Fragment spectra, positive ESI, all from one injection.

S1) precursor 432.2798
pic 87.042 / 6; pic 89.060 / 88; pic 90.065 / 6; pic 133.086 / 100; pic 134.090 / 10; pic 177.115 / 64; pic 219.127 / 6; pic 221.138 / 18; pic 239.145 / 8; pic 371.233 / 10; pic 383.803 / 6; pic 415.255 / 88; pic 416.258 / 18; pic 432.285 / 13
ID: Composition C18H42NO10+; not identified further. Observed at 0.6 min.
Fragment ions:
89.060 = C4H9O2+
133.086 = C6H13O3+
177.115 = C11H15NO+•
221.138 = C10H21O5+
415.255 = C18H39O10+ (loss of NH3)

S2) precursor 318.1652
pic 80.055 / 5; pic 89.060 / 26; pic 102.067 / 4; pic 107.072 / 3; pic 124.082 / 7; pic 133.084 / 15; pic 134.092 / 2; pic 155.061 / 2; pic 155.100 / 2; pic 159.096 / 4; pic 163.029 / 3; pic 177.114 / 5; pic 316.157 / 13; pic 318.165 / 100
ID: No confident match or formula. Observed at 2.5 min.

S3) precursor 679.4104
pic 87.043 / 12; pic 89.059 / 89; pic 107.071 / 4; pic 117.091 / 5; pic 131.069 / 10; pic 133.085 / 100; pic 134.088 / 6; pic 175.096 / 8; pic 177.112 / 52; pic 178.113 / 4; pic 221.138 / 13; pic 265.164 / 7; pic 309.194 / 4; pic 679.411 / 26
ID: Composition C30H63O16+; not identified further. Likely class: Organooxygen compounds. Observed at 2.6 min.
Fragment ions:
87.043 = C4H7O2+
89.059 = C4H9O2+
107.071 = C4H11O3+
117.091 = C6H13O2+
131.069 = C6H11O3+
133.085 = C6H13O3+
175.096 = C8H15O4+
177.112 = C8H17O4+
221.138 = C10H21O5+
265.164 = C12H25O6+
679.411 = C30H63O16+ precursor

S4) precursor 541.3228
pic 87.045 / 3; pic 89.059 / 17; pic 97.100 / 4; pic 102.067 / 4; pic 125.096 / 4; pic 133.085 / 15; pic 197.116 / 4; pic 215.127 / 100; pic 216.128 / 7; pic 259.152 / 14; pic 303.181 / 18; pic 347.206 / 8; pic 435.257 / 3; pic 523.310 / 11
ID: Likely formula C25H48O12 ([M+H]+, ion C25H49O12+). Observed at 2.9 min.
Fragment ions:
89.059 = C4H9O2+
133.085 = C6H13O3+
215.127 = C11H19O4+
303.181 = C15H27O6+
347.206 = C17H31O7+
523.310 = C25H47O11+ (loss of H2O)
Ranked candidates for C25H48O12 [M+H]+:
O=C(O)CCCCCCCC(=O)OCCOCCOCCOCCOCCOCCOCCOCCO (in silico): 0.19
something else: 0.81

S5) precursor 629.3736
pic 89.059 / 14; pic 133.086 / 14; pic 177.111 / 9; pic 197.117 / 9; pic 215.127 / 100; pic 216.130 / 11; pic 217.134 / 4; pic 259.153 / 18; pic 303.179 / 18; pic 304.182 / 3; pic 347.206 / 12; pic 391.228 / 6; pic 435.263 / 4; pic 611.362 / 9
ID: Likely formula C29H56O14 ([M+H]+, ion C29H57O14+). Observed at 2.9 min.
Fragment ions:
89.059 = C4H9O2+
133.086 = C6H13O3+
177.111 = C8H17O4+
197.117 = C11H17O3+
215.127 = C11H19O4+
259.153 = C13H23O5+
303.179 = C15H27O6+
347.206 = C17H31O7+
611.362 = C29H55O13+ (loss of H2O)
Ranked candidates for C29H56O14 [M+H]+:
O=C(O)CCCCCCCC(=O)OCCOCCOCCOCCOCCOCCOCCOCCOCCOCCO (in silico): 0.14
O=C(CCCCCCCC(=O)OCCOCCOCCOCCOCCO)OCCOCCOCCOCCOCCO (in silico): 0.03
O=C(CCCCCCCC(=O)OCCOCCOCCOCCOCCOCCO)OCCOCCOCCOCCO (in silico): 0.03
something else: 0.80

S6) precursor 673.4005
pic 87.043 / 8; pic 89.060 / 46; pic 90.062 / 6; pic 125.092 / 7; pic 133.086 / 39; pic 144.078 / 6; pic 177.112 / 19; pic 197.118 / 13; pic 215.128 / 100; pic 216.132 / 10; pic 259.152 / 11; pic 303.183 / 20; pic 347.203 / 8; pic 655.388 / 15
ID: Likely formula C31H60O15 ([M+H]+, ion C31H61O15+). Observed at 2.9 min.
Fragment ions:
89.060 = C4H9O2+
133.086 = C6H13O3+
177.112 = C8H17O4+
215.128 = C11H19O4+
259.152 = C13H23O5+
655.388 = C31H59O14+ (loss of H2O)
Ranked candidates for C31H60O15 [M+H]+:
O=C(O)CCCCCCCC(=O)OCCOCCOCCOCCOCCOCCOCCOCCOCCOCCOCCO (in silico): 0.22
something else: 0.78

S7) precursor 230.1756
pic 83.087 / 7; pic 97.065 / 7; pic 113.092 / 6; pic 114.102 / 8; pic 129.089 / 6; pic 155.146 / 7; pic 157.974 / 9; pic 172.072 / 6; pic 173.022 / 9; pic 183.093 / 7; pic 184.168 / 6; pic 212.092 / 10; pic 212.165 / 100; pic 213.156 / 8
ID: Composition C12H24NO3+; not identified further. Observed at 3.0 min.
Fragment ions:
97.065 = C6H9O+
212.165 = C12H22NO2+ (loss of H2O)

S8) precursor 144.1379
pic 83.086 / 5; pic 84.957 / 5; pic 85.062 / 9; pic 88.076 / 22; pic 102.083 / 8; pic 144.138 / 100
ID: Likely formula C8H17NO ([M+H]+, ion C8H18NO+). Observed at 3.0 min.
Fragment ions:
83.086 = C6H11+ (loss of C2H7NO)
88.076 = C4H10NO+ (loss of C4H8)
144.138 = C8H18NO+ precursor
Ranked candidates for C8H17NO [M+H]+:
Octanamide, CCCCCCCC(N)=O: 0.14
something else: 0.86

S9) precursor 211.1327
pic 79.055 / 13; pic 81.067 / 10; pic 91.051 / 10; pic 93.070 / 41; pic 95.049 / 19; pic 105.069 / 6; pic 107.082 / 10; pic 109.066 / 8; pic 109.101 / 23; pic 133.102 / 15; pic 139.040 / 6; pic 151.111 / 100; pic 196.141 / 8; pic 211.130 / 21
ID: Composition C12H19O3+; not identified further. Observed at 3.0 min.
Fragment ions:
79.055 = C6H7+
93.070 = C7H9+
95.049 = C6H7O+
105.069 = C8H9+
109.101 = C8H13+
151.111 = C10H15O+ (loss of C2H4O2)
211.130 = C12H19O3+ precursor

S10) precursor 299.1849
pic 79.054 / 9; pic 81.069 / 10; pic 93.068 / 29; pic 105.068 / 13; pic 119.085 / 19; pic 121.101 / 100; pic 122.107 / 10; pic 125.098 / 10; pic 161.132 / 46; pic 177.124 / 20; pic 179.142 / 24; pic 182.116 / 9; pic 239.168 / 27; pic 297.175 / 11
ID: Composition C16H27O5+; not identified further. Observed at 3.3 min.
Fragment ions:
79.054 = C6H7+
81.069 = C6H9+
119.085 = C9H11+
121.101 = C9H13+
161.132 = C12H17+
179.142 = C12H19O+

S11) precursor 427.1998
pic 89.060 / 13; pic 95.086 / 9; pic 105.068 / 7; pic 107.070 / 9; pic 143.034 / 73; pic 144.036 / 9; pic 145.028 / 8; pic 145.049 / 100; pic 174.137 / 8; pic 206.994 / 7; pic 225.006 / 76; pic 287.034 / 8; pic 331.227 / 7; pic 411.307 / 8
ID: Likely formula C18H34O9S ([M+H]+, ion C18H35O9S+). Observed at 3.4 min.
Fragment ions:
89.060 = C4H9O2+
95.086 = C7H11+
107.070 = C4H11O3+
143.034 = C6H7O4+
145.028 = C9H5O2+
145.049 = C6H9O4+
206.994 = C6H7O6S+
225.006 = C6H9O7S+
Ranked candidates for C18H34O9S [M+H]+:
CCCCCCCCCCOCCOCCOC(=O)CC(C(=O)O)S(=O)(=O)O (in silico): 0.09
CCCCCCCCCCOCCOCCOC(=O)C(CC(=O)O)S(=O)(=O)O (in silico): 0.07
something else: 0.84

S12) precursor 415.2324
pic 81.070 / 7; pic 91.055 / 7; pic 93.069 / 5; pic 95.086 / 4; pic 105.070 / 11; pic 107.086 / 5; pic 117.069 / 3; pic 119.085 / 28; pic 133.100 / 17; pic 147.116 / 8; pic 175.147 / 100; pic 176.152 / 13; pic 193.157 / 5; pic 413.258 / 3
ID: Likely formula C21H34O8 ([M+H]+, ion C21H35O8+). Observed at 3.8 min.
Fragment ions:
81.070 = C6H9+
91.055 = C7H7+
93.069 = C7H9+
95.086 = C7H11+
105.070 = C8H9+
107.086 = C8H11+
119.085 = C9H11+
133.100 = C10H13+
147.116 = C11H15+
175.147 = C13H19+
193.157 = C13H21O+
Ranked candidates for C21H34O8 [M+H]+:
CC(=O)OC(C)C=CC1=C(C)CC(OC2OC(CO)C(O)C(O)C2O)CC1(C)C (in silico): 0.11
something else: 0.89

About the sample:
Organism or sample type: Homo sapiens
MS platform: maXis
Method: RP C18 LC-MS/MS positive, maXis qTOF
Extract: 90% ethanol
Material: feces (swab extract)
Dataset: AMG 500 antibiotics 09222016
Tags: Fecal, American Gut, antibiotic
